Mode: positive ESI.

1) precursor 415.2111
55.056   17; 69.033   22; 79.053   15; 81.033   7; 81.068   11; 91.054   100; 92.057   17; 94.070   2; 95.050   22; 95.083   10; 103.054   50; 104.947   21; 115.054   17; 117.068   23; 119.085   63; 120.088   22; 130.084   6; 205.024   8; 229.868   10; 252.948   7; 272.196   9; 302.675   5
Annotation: Composition C24H31O6+; not identified further. tR 268 s.
Structure candidates for C24H32O7 [M+H-H2O]+, most likely first: 29% Schizandrin, COc1cc2c(c(OC)c1OC)-c1c(cc(OC)c(OC)c1OC)CC(C)(O)C(C)C2; 71% other
Assigned peaks: 69.033 = C4H5O+; 81.033 = C5H5O+; 91.054 = C7H7+; 95.050 = C6H7O+; 103.054 = C8H7+; 115.054 = C9H7+; 119.085 = C9H11+

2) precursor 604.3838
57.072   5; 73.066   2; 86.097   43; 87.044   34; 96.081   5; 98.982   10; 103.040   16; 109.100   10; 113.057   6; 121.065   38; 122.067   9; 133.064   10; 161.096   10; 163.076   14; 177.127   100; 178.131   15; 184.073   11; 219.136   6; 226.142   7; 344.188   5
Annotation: Composition C34H54NO8+; not identified further. Class: Benzene and substituted derivatives. tR 291 s.
Assigned peaks: 87.044 = C4H7O2+; 103.040 = C4H7O3+; 121.065 = C8H9O+; 133.064 = C9H9O+; 161.096 = C11H13O+; 177.127 = C12H17O+; 184.073 = C9H12O4+•

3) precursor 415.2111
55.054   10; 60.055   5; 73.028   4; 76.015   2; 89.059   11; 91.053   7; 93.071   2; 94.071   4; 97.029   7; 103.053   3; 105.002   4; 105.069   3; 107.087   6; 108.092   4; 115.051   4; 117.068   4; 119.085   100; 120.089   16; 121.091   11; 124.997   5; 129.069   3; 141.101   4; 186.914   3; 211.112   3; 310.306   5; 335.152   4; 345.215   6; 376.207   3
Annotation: Composition C24H31O6+; not identified further. tR 296 s.
Assigned peaks: 55.054 = C4H7+; 73.028 = C3H5O2+; 91.053 = C7H7+; 97.029 = C5H5O2+; 119.085 = C9H11+

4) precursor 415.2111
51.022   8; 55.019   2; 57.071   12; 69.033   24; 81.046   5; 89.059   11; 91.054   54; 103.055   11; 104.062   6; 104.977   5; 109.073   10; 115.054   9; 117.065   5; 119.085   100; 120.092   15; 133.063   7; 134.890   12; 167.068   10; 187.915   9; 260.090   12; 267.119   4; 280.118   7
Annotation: Composition C24H31O6+; not identified further. tR 298 s.
Structure candidates, most likely first: 30% Schizandrin, COc1cc2c(c(OC)c1OC)-c1c(cc(OC)c(OC)c1OC)CC(C)(O)C(C)C2 as [M+H-H2O]+; 24% CCc1ccc(C2OC3COC(c4ccc(CC)cc4)OC3C(C(O)CO)O2)cc1 as [M+H]+; 46% other
Assigned peaks: 51.022 = C4H3+; 57.071 = C4H9+; 69.033 = C4H5O+; 91.054 = C7H7+; 103.055 = C8H7+; 115.054 = C9H7+; 119.085 = C9H11+

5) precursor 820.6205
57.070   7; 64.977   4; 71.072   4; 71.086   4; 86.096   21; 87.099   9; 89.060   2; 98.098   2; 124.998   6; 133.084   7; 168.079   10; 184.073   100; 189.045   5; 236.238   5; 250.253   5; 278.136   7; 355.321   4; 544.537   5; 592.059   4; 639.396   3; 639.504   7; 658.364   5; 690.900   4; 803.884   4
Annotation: [M+H]+ of PC O-40:6, C48H86NO7P (rule-based lipid annotation). Sum composition; the individual chains are not resolved. tR 306 s.
Assigned peaks: 57.070 = C4H9+; 86.096 = C5H12N+; 168.079 = C5H15NO3P+; 184.073 = C5H15NO4P+; 236.238 = C16H30N+; 250.253 = C17H32N+; 355.321 = C22H43O3+

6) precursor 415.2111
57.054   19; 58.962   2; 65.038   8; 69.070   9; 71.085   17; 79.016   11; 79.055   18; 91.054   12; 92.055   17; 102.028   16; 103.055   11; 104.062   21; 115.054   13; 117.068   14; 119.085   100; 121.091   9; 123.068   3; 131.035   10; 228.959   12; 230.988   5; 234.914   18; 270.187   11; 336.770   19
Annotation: Composition C24H31O6+; not identified further. tR 319 s.
Structure candidates, most likely first: 17% Schizandrin, COc1cc2c(c(OC)c1OC)-c1c(cc(OC)c(OC)c1OC)CC(C)(O)C(C)C2 as [M+H-H2O]+; 7% Dimethyldibenzylidene sorbitol, Cc1ccc(C2OC3COC(c4ccc(C)c(C)c4)OC3C(C(O)CO)O2)cc1C as [M+H]+; 4% CCc1ccc(C2OC3COC(c4ccc(CC)cc4)OC3C(C(O)CO)O2)cc1 as [M+H]+; 72% other
Assigned peaks: 65.038 = C5H5+; 69.070 = C5H9+; 71.085 = C5H11+; 91.054 = C7H7+; 103.055 = C8H7+; 104.062 = C8H8+•; 115.054 = C9H7+; 119.085 = C9H11+

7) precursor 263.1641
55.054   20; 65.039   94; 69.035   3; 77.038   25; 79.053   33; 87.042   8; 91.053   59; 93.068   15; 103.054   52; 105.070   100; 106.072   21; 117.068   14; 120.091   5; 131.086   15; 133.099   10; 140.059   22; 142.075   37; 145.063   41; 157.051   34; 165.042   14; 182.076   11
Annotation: Composition C16H23O3+; not identified further. tR 320 s.
Assigned peaks: 55.054 = C4H7+; 65.039 = C5H5+; 77.038 = C6H5+; 103.054 = C8H7+; 105.070 = C8H9+; 131.086 = C10H11+

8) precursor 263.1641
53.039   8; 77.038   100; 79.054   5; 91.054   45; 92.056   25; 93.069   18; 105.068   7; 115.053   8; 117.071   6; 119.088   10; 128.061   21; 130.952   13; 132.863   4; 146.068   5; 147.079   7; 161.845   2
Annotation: Composition C16H23O3+; not identified further. tR 321 s.
Structure candidates for C16H22O3 [M+H]+, most likely first: 11% Montiporic acid B, C=CCCCCCCCC#CC#CCOCC(=O)O; 89% other
Assigned peaks: 53.039 = C4H5+; 77.038 = C6H5+; 79.054 = C6H7+; 91.054 = C7H7+; 93.069 = C7H9+; 117.071 = C9H9+; 128.061 = C10H8+•

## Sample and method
Mass spectrometer: 6545 Q-TOF LC/MS
Run type: blank
Method: Agilent 6545 Q-TOF LC/MS
Data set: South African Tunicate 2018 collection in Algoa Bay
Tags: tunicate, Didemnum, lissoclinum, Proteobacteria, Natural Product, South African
